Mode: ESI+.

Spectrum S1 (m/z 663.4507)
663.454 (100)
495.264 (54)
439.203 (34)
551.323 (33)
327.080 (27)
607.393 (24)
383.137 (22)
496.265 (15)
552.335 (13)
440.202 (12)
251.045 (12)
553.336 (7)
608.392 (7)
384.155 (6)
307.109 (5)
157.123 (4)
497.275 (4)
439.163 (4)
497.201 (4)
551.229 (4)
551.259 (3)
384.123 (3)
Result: [M+H]+ of C42H63O4P. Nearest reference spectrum Tris(2,4-di-tert-butylphenyl)phosphate, c1cc(OP(=O)(Oc2ccc(C(C)(C)C)cc2C(C)(C)C)Oc2ccc(C(C)(C)C)cc2C(C)(C)C)c(C(C)(C)C)cc1C(C)(C)C; the fit is partial, so an isomer is as likely. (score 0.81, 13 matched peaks). tR 553 s.
Annotated peaks: m/z 663.454 precursor; m/z 607.393 C38H56O4P+ loss of C4H8; m/z 553.336 C34H50O4P+; m/z 497.275 C30H42O4P+; m/z 495.264 C30H40O4P+; m/z 439.203 C26H32O4P+; m/z 383.137 C22H24O4P+

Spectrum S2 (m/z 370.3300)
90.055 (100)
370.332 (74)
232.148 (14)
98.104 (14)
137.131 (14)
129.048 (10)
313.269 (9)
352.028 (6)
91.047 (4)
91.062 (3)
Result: The ion is C22H44NO3+. tR 467 s.
Annotated peaks: m/z 370.332 precursor; m/z 137.131 C10H17+; m/z 90.055 C3H8NO2+

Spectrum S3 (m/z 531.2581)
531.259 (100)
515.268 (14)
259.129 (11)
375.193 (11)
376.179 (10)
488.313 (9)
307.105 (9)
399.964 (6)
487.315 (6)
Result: Level 4: C33H33F3N2O | [M+H]+. tR 416 s.

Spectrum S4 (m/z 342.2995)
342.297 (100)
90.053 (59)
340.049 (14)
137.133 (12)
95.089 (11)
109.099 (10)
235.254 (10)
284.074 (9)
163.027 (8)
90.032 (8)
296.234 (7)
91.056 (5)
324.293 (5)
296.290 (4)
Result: C20H40NO3+; most likely C20H39NO3 as [M+H]+. No structure assigned. tR 434 s.
Ranked candidates for C20H39NO3 [M+H]+: Ala-C17:0, CCCCCCCCCCCCCCCCC(=O)NC(C)C(=O)O (in silico), p=0.09; not listed, p=0.91
Annotated peaks: m/z 342.297 precursor; m/z 137.133 C10H17+; m/z 109.099 C8H13+; m/z 90.053 C3H8NO2+; m/z 90.032 C6H4N+

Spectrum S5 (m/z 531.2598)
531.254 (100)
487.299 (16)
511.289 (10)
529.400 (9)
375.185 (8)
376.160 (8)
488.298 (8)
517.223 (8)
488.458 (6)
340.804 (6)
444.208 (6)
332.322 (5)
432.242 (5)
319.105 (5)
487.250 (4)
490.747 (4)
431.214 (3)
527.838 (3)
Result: Unassigned. tR 414 s.

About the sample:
Source: Staphylococcus aureus
Instrument: maXis
Preparation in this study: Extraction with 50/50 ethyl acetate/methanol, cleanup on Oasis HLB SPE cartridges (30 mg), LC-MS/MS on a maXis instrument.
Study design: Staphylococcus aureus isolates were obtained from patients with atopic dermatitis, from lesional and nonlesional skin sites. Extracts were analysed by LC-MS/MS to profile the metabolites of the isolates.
Clinical group: atopic dermatitis
Material: bacterial isolate extract
Extract: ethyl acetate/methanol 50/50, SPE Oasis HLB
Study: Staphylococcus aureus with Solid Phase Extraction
Keywords: metabolomics, LC-MS
MassIVE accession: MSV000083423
